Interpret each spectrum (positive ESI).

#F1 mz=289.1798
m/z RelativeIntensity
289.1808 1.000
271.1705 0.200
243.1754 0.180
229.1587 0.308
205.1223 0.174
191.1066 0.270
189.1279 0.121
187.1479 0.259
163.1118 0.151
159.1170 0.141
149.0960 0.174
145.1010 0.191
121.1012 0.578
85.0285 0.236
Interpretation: Ion formula C18H25O3+; adduct and structure open. Confidence 1.00. tR 10.2 min.
Annotated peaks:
289.1808 = C18H25O3+ precursor
271.1705 = C18H23O2+ (H2O lost)
243.1754 = C17H23O+ (CH2O2 lost)
229.1587 = C16H21O+ (C2H4O2 lost)
205.1223 = C13H17O2+ (C5H8O lost)
191.1066 = C12H15O2+ (C6H10O lost)
189.1279 = C13H17O+
187.1479 = C14H19+
163.1118 = C11H15O+
159.1170 = C12H15+
149.0960 = C10H13O+
145.1010 = C11H13+
121.1012 = C9H13+
85.0285 = C4H5O2+

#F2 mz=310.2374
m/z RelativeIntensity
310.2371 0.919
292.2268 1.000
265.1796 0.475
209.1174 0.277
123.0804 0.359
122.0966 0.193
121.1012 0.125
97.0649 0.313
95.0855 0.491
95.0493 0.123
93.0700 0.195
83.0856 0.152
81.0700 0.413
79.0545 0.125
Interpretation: Ion formula C18H32NO3+; adduct and structure open. Confidence 1.00. tR 10.2 min.
Annotated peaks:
310.2371 = C18H32NO3+ precursor
292.2268 = C18H30NO2+ (H2O lost)
265.1796 = C16H25O3+ (C2H7N lost)
209.1174 = C12H17O3+
123.0804 = C8H11O+
122.0966 = C8H12N+
121.1012 = C9H13+
97.0649 = C6H9O+
95.0855 = C7H11+
95.0493 = C6H7O+
93.0700 = C7H9+
83.0856 = C6H11+
81.0700 = C6H9+
79.0545 = C6H7+

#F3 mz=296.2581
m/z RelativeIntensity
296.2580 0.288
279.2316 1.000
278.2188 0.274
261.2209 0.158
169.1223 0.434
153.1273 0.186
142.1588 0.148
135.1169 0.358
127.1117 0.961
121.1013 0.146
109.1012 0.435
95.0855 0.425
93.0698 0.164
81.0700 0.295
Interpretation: Ion formula C18H34NO2+; adduct and structure open. Confidence 0.98. tR 10.2 min.
Annotated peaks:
296.2580 = C18H34NO2+ precursor
279.2316 = C18H31O2+ (NH3 lost)
261.2209 = C18H29O+ (H2O + NH3 lost)
169.1223 = C10H17O2+
153.1273 = C10H17O+
142.1588 = C9H20N+
135.1169 = C10H15+
127.1117 = C8H15O+
121.1013 = C9H13+
109.1012 = C8H13+
95.0855 = C7H11+
93.0698 = C7H9+
81.0700 = C6H9+

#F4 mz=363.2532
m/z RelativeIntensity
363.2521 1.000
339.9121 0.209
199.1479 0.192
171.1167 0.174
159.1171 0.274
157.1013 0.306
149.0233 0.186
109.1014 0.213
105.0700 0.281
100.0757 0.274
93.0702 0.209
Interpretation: Ion formula C22H35O4+; adduct and structure open. Confidence 0.97. tR 10.3 min.
Ranked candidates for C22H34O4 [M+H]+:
29% COC1CCC2(C)C(=CC(O)C3C2CCC2(C)C3CCC23OCCO3)C1
7% Annosquamosin A (terpene), CC(=O)OCC1(O)CC23CCC4C(C)(C=O)CCCC4(C)C2CCC1C3
6% CC(=O)OC1CCC2C(CCC3C2CCC2(C)C(OC(C)=O)CCC32)C1
6% Linearol, C=C1CC23CC1CCC2C1(C)CCC(O)C(C)(COC(C)=O)C1CC3O
6% COC(=O)CC1(O)CCC2C3CC=C4CC(O)CCC4(C)C3CCC21C
46% none of these
Annotated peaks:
363.2521 = C22H35O4+ precursor
199.1479 = C15H19+
171.1167 = C13H15+
159.1171 = C12H15+
157.1013 = C12H13+
149.0233 = C8H5O3+
109.1014 = C8H13+
105.0700 = C8H9+
93.0702 = C7H9+

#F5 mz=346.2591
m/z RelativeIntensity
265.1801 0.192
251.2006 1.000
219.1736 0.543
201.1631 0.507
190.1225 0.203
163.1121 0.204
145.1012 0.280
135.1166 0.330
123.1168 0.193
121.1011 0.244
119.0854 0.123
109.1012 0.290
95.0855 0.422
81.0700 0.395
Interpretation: Ion formula C18H36NO5+; adduct and structure open. Confidence 1.00. tR 10.3 min.
Annotated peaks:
265.1801 = C16H25O3+ (C2H11NO2 lost)
251.2006 = C16H27O2+ (C2H9NO3 lost)
219.1736 = C15H23O+
201.1631 = C15H21+
190.1225 = C12H16NO+
163.1121 = C11H15O+
145.1012 = C11H13+
135.1166 = C10H15+
123.1168 = C9H15+
121.1011 = C9H13+
119.0854 = C9H11+
109.1012 = C8H13+
95.0855 = C7H11+
81.0700 = C6H9+

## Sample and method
Source given for the study: environmental samples
Instrument: Q Exactive
Sample: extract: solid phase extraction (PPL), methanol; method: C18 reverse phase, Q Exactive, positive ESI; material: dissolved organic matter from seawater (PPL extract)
Data set: Lab ETNP 2017 and 2018
Tags: DOM, marine metabolomes
